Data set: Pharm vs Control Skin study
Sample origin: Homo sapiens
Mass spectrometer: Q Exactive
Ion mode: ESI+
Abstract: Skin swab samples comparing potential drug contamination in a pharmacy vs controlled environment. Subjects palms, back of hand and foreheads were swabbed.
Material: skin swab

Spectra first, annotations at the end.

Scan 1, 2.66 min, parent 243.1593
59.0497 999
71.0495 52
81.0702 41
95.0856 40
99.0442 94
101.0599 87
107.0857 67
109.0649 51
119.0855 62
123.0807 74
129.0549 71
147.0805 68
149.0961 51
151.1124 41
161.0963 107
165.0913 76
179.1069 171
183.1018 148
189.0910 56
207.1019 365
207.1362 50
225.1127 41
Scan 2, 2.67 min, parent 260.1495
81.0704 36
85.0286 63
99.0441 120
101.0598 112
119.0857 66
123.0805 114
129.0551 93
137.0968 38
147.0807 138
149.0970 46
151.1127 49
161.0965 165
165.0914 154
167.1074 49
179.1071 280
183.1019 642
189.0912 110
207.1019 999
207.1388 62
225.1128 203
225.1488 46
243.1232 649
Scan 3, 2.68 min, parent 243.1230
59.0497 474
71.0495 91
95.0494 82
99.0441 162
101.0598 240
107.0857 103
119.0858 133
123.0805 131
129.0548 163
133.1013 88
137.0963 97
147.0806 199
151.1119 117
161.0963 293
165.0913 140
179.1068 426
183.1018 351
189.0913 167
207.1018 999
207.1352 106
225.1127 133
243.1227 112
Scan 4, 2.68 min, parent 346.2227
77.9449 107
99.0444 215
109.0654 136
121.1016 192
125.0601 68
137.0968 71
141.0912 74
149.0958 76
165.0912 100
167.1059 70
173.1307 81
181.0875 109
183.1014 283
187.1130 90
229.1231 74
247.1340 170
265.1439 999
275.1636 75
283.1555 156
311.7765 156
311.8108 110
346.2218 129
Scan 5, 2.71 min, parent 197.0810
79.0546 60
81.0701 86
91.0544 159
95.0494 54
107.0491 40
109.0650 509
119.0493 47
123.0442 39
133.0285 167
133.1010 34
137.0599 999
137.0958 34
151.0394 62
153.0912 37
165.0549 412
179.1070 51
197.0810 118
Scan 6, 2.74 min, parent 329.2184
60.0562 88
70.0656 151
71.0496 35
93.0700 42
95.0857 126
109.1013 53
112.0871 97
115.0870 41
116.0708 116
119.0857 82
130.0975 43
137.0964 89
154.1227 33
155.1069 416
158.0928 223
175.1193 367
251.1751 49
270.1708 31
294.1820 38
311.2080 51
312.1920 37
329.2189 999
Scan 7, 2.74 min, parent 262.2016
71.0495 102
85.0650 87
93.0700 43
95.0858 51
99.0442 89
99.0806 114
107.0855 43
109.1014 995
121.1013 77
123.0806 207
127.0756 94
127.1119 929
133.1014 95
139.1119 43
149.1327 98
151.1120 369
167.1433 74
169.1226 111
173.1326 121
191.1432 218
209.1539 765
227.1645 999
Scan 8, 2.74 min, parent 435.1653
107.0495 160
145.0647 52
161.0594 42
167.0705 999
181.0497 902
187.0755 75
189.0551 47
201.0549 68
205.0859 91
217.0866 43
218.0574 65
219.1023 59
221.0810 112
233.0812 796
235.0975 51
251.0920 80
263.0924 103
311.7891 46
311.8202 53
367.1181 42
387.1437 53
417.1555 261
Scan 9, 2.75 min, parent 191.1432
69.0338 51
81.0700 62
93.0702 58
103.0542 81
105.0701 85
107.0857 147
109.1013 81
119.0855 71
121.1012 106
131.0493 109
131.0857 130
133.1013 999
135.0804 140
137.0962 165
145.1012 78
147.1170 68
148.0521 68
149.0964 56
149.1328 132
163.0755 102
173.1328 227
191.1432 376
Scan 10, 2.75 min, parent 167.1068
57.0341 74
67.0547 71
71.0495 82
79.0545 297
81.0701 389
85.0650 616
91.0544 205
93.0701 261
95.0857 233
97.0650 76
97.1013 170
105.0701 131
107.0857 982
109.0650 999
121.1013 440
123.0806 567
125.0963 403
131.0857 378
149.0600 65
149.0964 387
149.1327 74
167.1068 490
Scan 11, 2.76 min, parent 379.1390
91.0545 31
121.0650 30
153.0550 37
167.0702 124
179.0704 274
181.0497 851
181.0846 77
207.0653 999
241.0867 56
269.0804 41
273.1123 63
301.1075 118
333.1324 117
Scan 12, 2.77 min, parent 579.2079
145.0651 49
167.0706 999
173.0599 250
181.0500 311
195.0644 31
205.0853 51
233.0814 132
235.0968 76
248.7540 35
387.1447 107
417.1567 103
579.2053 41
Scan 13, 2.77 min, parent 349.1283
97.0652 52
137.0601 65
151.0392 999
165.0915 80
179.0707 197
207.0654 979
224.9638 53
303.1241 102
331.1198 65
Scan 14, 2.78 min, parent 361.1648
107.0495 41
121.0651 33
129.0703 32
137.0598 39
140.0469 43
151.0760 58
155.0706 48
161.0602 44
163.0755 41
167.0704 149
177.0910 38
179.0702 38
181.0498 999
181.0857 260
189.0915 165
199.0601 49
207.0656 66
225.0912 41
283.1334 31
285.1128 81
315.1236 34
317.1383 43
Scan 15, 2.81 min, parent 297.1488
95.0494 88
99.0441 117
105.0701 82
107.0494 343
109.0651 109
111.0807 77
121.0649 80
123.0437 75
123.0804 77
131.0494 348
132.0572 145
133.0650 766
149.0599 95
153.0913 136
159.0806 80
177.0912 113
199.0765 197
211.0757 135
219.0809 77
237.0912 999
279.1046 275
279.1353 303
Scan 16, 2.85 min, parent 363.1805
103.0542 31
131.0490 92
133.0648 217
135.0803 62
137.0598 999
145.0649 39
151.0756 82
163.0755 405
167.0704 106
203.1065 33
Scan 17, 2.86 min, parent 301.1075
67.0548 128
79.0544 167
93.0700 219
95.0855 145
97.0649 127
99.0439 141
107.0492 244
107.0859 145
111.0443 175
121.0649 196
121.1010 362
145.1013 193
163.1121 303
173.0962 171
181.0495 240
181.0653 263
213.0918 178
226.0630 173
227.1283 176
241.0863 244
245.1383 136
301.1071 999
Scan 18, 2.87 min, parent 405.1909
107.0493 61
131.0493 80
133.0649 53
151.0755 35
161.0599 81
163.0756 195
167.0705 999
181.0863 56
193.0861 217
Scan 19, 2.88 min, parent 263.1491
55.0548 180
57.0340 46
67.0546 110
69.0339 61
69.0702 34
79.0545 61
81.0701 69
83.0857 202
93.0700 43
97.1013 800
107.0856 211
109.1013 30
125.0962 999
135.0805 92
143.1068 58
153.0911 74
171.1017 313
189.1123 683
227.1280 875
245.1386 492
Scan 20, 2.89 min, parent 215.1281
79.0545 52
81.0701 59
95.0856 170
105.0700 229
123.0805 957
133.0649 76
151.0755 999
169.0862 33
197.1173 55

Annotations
1 (243.1593): Ion formula C13H23O4+; adduct and structure open.
Fragment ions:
- 183.1018 = C10H15O3+ (loss of C3H8O)
- 179.1069 = C11H15O2+ (loss of C2H8O2)
- 165.0913 = C10H13O2+ (loss of C3H10O2)
- 161.0963 = C11H13O+ (loss of C2H10O3)
- 151.1124 = C10H15O+ (loss of C3H8O3)
- 149.0961 = C10H13O+ (loss of C3H10O3)
- 147.0805 = C10H11O+ (loss of C3H12O3)
- 129.0549 = C6H9O3+
- 123.0807 = C8H11O+
- 119.0855 = C9H11+
- 109.0649 = C7H9O+
- 107.0857 = C8H11+
- 101.0599 = C5H9O2+
- 99.0442 = C5H7O2+
- 81.0702 = C6H9+
- 71.0495 = C4H7O+
- 59.0497 = C3H7O+
2 (260.1495): Ion formula C12H22NO5+; adduct and structure open.
Fragment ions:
- 243.1232 = C12H19O5+ (loss of NH3)
- 225.1128 = C12H17O4+ (loss of H2O + NH3)
- 207.1019 = C12H15O3+ (loss of 2 H2O + NH3)
- 189.0912 = C12H13O2+ (loss of H9NO3)
- 183.1019 = C10H15O3+ (loss of C2H7NO2)
- 179.1071 = C11H15O2+ (loss of CH7NO3)
- 167.1074 = C10H15O2+ (loss of C2H7NO3)
- 165.0914 = C10H13O2+ (loss of C2H9NO3)
- 161.0965 = C11H13O+ (loss of CH9NO4)
- 151.1127 = C10H15O+
- 149.0970 = C10H13O+
- 147.0807 = C10H11O+
- 129.0551 = C6H9O3+
- 123.0805 = C8H11O+
- 119.0857 = C9H11+
- 101.0598 = C5H9O2+
- 99.0441 = C5H7O2+
- 85.0286 = C4H5O2+
3 (243.1230): Ion formula C12H19O5+; adduct and structure open.
Fragment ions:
- 243.1227 = C12H19O5+ (precursor)
- 225.1127 = C12H17O4+ (loss of H2O)
- 207.1018 = C12H15O3+ (loss of 2 H2O)
- 189.0913 = C12H13O2+ (loss of 3 H2O)
- 183.1018 = C10H15O3+ (loss of C2H4O2)
- 179.1068 = C11H15O2+ (loss of CH2O2 + H2O)
- 165.0913 = C10H13O2+ (loss of C2H6O3)
- 161.0963 = C11H13O+ (loss of CH6O4)
- 151.1119 = C10H15O+ (loss of C2H4O4)
- 147.0806 = C10H11O+ (loss of C2H8O4)
- 137.0963 = C9H13O+
- 133.1013 = C10H13+
- 129.0548 = C6H9O3+
- 123.0805 = C8H11O+
- 119.0858 = C9H11+
- 107.0857 = C8H11+
- 101.0598 = C5H9O2+
- 99.0441 = C5H7O2+
- 95.0494 = C6H7O+
- 71.0495 = C4H7O+
- 59.0497 = C3H7O+
4 (346.2227): Ion C17H32NO6+, likely [M+NH4]+ of C17H28O6; structure open.
Fragment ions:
- 346.2218 = C17H32NO6+ (precursor)
- 275.1636 = C17H23O3+ (loss of H9NO3)
- 265.1439 = C15H21O4+ (loss of C2H11NO2)
- 247.1340 = C15H19O3+ (loss of C2H13NO3)
- 229.1231 = C15H17O2+
- 183.1014 = C10H15O3+
- 167.1059 = C10H15O2+
- 165.0912 = C10H13O2+
- 149.0958 = C10H13O+
- 141.0912 = C8H13O2+
- 137.0968 = C9H13O+
- 125.0601 = C7H9O2+
- 121.1016 = C9H13+
- 109.0654 = C7H9O+
- 99.0444 = C5H7O2+
5 (197.0810): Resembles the [M+H]+ spectrum of 1-(2-hydroxy-4,6-dimethoxyphenyl)-2-methoxyethan-1-one (COCC(=O)c1c(O)cc(OC)cc1OC, m/z 227.0914); the precursor differs by -CH2O. Formula C10H12O4, [M+H]+. The formula is firmer than the structure.
Fragment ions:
- 197.0810 = C10H13O4+ (precursor)
- 165.0549 = C9H9O3+ (loss of CH4O)
- 151.0394 = C8H7O3+ (loss of C2H6O)
- 137.0599 = C8H9O2+ (loss of C2H4O2)
- 133.0285 = C8H5O2+ (loss of C2H8O2)
- 123.0442 = C7H7O2+ (loss of C3H6O2)
- 109.0650 = C7H9O+ (loss of C3H4O3)
- 107.0491 = C7H7O+ (loss of C3H6O3)
- 95.0494 = C6H7O+
- 91.0544 = C7H7+
- 81.0701 = C6H9+
- 79.0546 = C6H7+
6 (329.2184): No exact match. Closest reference: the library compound, CCCC=CC(=O)NC(CCCNC(=N)N)C(=O)O ([M+H]+ 271.1765), shifted by +58.0419 (+C3H6O). Formula C15H28N4O4, [M+H]+. The scaffold is a hypothesis.
Fragment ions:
- 329.2189 = C15H29N4O4+ (precursor)
- 312.1920 = C15H26N3O4+ (loss of NH3)
- 311.2080 = C15H27N4O3+ (loss of H2O)
- 270.1708 = C14H24NO4+ (loss of CH5N3)
- 251.1751 = C14H23N2O2+ (loss of CH6N2O2)
- 175.1193 = C6H15N4O2+
- 158.0928 = C6H12N3O2+
- 155.1069 = C9H15O2+
- 137.0964 = C9H13O+
- 130.0975 = C5H12N3O+
- 116.0708 = C5H10NO2+
- 115.0870 = C5H11N2O+
- 112.0871 = C5H10N3+
- 70.0656 = C4H8N+
7 (262.2016): Ion C13H28NO4+, likely [M+NH4]+ of C13H24O4; structure open.
Possible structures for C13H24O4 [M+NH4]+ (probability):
- CC(=O)CCC(O)C1(C)CCC(C(C)(C)O)O1: 11%
- none of these: 89%
Fragment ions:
- 227.1645 = C13H23O3+ (loss of H2O + NH3)
- 209.1539 = C13H21O2+ (loss of 2 H2O + NH3)
- 191.1432 = C13H19O+ (loss of H9NO3)
- 173.1326 = C13H17+ (loss of H11NO4)
- 169.1226 = C10H17O2+ (loss of C3H11NO2)
- 167.1433 = C11H19O+ (loss of C2H9NO3)
- 151.1120 = C10H15O+
- 149.1327 = C11H17+
- 139.1119 = C9H15O+
- 133.1014 = C10H13+
- 127.1119 = C8H15O+
- 127.0756 = C7H11O2+
- 123.0806 = C8H11O+
- 121.1013 = C9H13+
- 109.1014 = C8H13+
- 107.0855 = C8H11+
- 99.0806 = C6H11O+
- 99.0442 = C5H7O2+
- 95.0858 = C7H11+
- 93.0700 = C7H9+
- 85.0650 = C5H9O+
- 71.0495 = C4H7O+
8 (435.1653): Ion C22H27O9+, likely [M+H]+ of C22H26O9; structure open. Likely class: Furanoid lignans.
Possible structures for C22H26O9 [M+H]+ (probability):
- Ciwujiatone, COc1cc(C(=O)C2COC(c3cc(OC)c(O)c(OC)c3)C2CO)cc(OC)c1O: 45%
- COc1cc(C2OCC3C2COC3(O)c2cc(OC)c(O)c(OC)c2)cc(OC)c1O (in silico): 3%
- none of these: 52%
Fragment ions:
- 417.1555 = C22H25O8+ (loss of H2O)
- 387.1437 = C21H23O7+ (loss of CH4O2)
- 367.1181 = C21H19O6+ (loss of CH8O3)
- 263.0924 = C14H15O5+
- 251.0920 = C13H15O5+
- 235.0975 = C13H15O4+
- 233.0812 = C13H13O4+
- 221.0810 = C12H13O4+
- 219.1023 = C13H15O3+
- 217.0866 = C13H13O3+
- 205.0859 = C12H13O3+
- 201.0549 = C12H9O3+
- 189.0551 = C11H9O3+
- 187.0755 = C12H11O2+
- 181.0497 = C9H9O4+
- 167.0705 = C9H11O3+
- 161.0594 = C10H9O2+
- 145.0647 = C10H9O+
- 107.0495 = C7H7O+
9 (191.1432): Ion formula C13H19O+; adduct and structure open.
Fragment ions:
- 191.1432 = C13H19O+ (precursor)
- 173.1328 = C13H17+ (loss of H2O)
- 149.1328 = C11H17+ (loss of C2H2O)
- 149.0964 = C10H13O+ (loss of C3H6)
- 147.1170 = C11H15+ (loss of C2H4O)
- 145.1012 = C11H13+ (loss of C2H6O)
- 137.0962 = C9H13O+ (loss of C4H6)
- 135.0804 = C9H11O+ (loss of C4H8)
- 133.1013 = C10H13+ (loss of C3H6O)
- 131.0857 = C10H11+ (loss of C3H8O)
- 121.1012 = C9H13+ (loss of C4H6O)
- 119.0855 = C9H11+ (loss of C4H8O)
- 109.1013 = C8H13+ (loss of C5H6O)
- 107.0857 = C8H11+ (loss of C5H8O)
- 105.0701 = C8H9+ (loss of C5H10O)
- 103.0542 = C8H7+ (loss of C5H12O)
- 93.0702 = C7H9+ (loss of C6H10O)
- 81.0700 = C6H9+
- 69.0338 = C4H5O+
10 (167.1068): Ion formula C10H15O2+; adduct and structure open.
Fragment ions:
- 167.1068 = C10H15O2+ (precursor)
- 149.0964 = C10H13O+ (loss of H2O)
- 131.0857 = C10H11+ (loss of 2 H2O)
- 125.0963 = C8H13O+ (loss of C2H2O)
- 123.0806 = C8H11O+ (loss of C2H4O)
- 121.1013 = C9H13+ (loss of CH2O2)
- 109.0650 = C7H9O+ (loss of C3H6O)
- 107.0857 = C8H11+ (loss of C2H4O2)
- 105.0701 = C8H9+ (loss of C2H6O2)
- 97.1013 = C7H13+ (loss of C3H2O2)
- 97.0650 = C6H9O+ (loss of C4H6O)
- 95.0857 = C7H11+ (loss of C3H4O2)
- 93.0701 = C7H9+ (loss of C3H6O2)
- 91.0544 = C7H7+ (loss of C3H8O2)
- 85.0650 = C5H9O+ (loss of C5H6O)
- 81.0701 = C6H9+ (loss of C4H6O2)
- 79.0545 = C6H7+ (loss of C4H8O2)
- 71.0495 = C4H7O+ (loss of C6H8O)
- 67.0547 = C5H7+
- 57.0341 = C3H5O+
11 (379.1390): Ion C19H23O8+, likely [M+H]+ of C19H22O8; structure open.
Possible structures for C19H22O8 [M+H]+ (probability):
- COc1cc(C(=O)C(CO)c2cc(OC)c(O)c(OC)c2)cc(OC)c1O: 19%
- COc1cc(C(=O)C(CO)Oc2c(OC)cccc2OC)cc(OC)c1O: 7%
- none of these: 74%
Fragment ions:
- 301.1075 = C17H17O5+ (loss of C2H6O3)
- 273.1123 = C16H17O4+
- 269.0804 = C16H13O4+
- 241.0867 = C15H13O3+
- 207.0653 = C11H11O4+
- 181.0497 = C9H9O4+
- 179.0704 = C10H11O3+
- 167.0702 = C9H11O3+
12 (579.2079): Ion formula C28H35O13+; adduct and structure open. Likely class: Lignan glycosides.
Possible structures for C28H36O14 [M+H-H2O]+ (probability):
- COc1cc(C2OCC3(OC4OC(CO)C(O)C(O)C4O)C(c4cc(OC)c(O)c(OC)c4)OCC23)cc(OC)c1O: 15%
- none of these: 85%
Fragment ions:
- 579.2053 = C28H35O13+ (precursor)
- 387.1447 = C21H23O7+
- 235.0968 = C13H15O4+
- 233.0814 = C13H13O4+
- 205.0853 = C12H13O3+
- 181.0500 = C9H9O4+
- 173.0599 = C11H9O2+
- 167.0706 = C9H11O3+
- 145.0651 = C10H9O+
13 (349.1283): Ion C18H21O7+, likely [M+H]+ of C18H20O7; structure open.
Possible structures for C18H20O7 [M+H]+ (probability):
- COc1cc(C(=O)C(CO)c2cc(OC)c(O)c(OC)c2)ccc1O: 12%
- none of these: 88%
Fragment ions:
- 207.0654 = C11H11O4+
- 179.0707 = C10H11O3+
- 165.0915 = C10H13O2+
- 151.0392 = C8H7O3+
- 137.0601 = C8H9O2+
- 97.0652 = C6H9O+
14 (361.1648): Ion C20H25O6+, likely [M+H]+ of C20H24O6; structure open.
Fragment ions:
- 317.1383 = C18H21O5+ (loss of C2H4O)
- 285.1128 = C17H17O4+ (loss of C3H8O2)
- 225.0912 = C15H13O2+
- 207.0656 = C11H11O4+
- 199.0601 = C9H11O5+
- 189.0915 = C12H13O2+
- 181.0857 = C10H13O3+
- 181.0498 = C9H9O4+
- 167.0704 = C9H11O3+
- 163.0755 = C10H11O2+
- 161.0602 = C10H9O2+
- 155.0706 = C8H11O3+
- 151.0760 = C9H11O2+
- 107.0495 = C7H7O+
15 (297.1488): Ion formula C19H21O3+; adduct and structure open.
Fragment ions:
- 237.0912 = C16H13O2+ (loss of C3H8O)
- 219.0809 = C16H11O+ (loss of C3H10O2)
- 211.0757 = C14H11O2+ (loss of C5H10O)
- 199.0765 = C13H11O2+ (loss of C6H10O)
- 177.0912 = C11H13O2+
- 159.0806 = C11H11O+
- 153.0913 = C9H13O2+
- 149.0599 = C9H9O2+
- 133.0650 = C9H9O+
- 132.0572 = C9H8O+•
- 131.0494 = C9H7O+
- 123.0804 = C8H11O+
- 123.0437 = C7H7O2+
- 121.0649 = C8H9O+
- 111.0807 = C7H11O+
- 109.0651 = C7H9O+
- 107.0494 = C7H7O+
- 105.0701 = C8H9+
- 99.0441 = C5H7O2+
- 95.0494 = C6H7O+
16 (363.1805): Level 3: C20H26O6 | [M+H]+ | Secoisolariciresinol or isomer | COc1cc(CC(CO)C(CO)Cc2ccc(O)c(OC)c2)ccc1O. Class: Lignans, neolignans and related compounds > Dibenzylbutane lignans.
Fragment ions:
- 203.1065 = C13H15O2+
- 163.0755 = C10H11O2+
- 151.0756 = C9H11O2+
- 145.0649 = C10H9O+
- 137.0598 = C8H9O2+
- 135.0803 = C9H11O+
- 133.0648 = C9H9O+
- 131.0490 = C9H7O+
- 103.0542 = C8H7+
17 (301.1075): Tentative composition C17H17O5+.
Fragment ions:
- 301.1071 = C17H17O5+ (precursor)
- 241.0863 = C15H13O3+ (loss of C2H4O2)
- 226.0630 = C14H10O3+•
- 213.0918 = C14H13O2+ (loss of C3H4O3)
- 181.0653 = C13H9O+
- 181.0495 = C9H9O4+
- 173.0962 = C12H13O+
- 145.1013 = C11H13+
- 121.1010 = C9H13+
- 121.0649 = C8H9O+
- 111.0443 = C6H7O2+
- 107.0859 = C8H11+
- 107.0492 = C7H7O+
- 99.0439 = C5H7O2+
- 97.0649 = C6H9O+
- 95.0855 = C7H11+
- 93.0700 = C7H9+
- 79.0544 = C6H7+
- 67.0548 = C5H7+
18 (405.1909): Ion formula C22H29O7+; adduct and structure open.
Fragment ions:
- 193.0861 = C11H13O3+
- 181.0863 = C10H13O3+
- 167.0705 = C9H11O3+
- 163.0756 = C10H11O2+
- 161.0599 = C10H9O2+
- 133.0649 = C9H9O+
- 131.0493 = C9H7O+
- 107.0493 = C7H7O+
19 (263.1491): C12H22O6, [M+H]+: MG 9:1;O2 or an isomer (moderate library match). Belongs to monoacylglycerol.
Fragment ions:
- 245.1386 = C12H21O5+ (loss of H2O)
- 227.1280 = C12H19O4+ (loss of 2 H2O)
- 189.1123 = C9H17O4+ (loss of C3H6O2)
- 171.1017 = C9H15O3+ (loss of C3H8O3)
- 153.0911 = C9H13O2+
- 143.1068 = C8H15O2+
- 135.0805 = C9H11O+
- 125.0962 = C8H13O+
- 109.1013 = C8H13+
- 107.0856 = C8H11+
- 97.1013 = C7H13+
- 93.0700 = C7H9+
- 83.0857 = C6H11+
- 81.0701 = C6H9+
- 79.0545 = C6H7+
- 69.0702 = C5H9+
- 69.0339 = C4H5O+
- 67.0546 = C5H7+
- 57.0340 = C3H5O+
- 55.0548 = C4H7+
20 (215.1281): Ion formula C11H19O4+; adduct and structure open. Likely class: Fatty Acyls.
Fragment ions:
- 197.1173 = C11H17O3+ (loss of H2O)
- 151.0755 = C9H11O2+ (loss of C2H8O2)
- 133.0649 = C9H9O+ (loss of C2H10O3)
- 123.0805 = C8H11O+ (loss of C3H8O3)
- 105.0700 = C8H9+
- 95.0856 = C7H11+
- 81.0701 = C6H9+
- 79.0545 = C6H7+
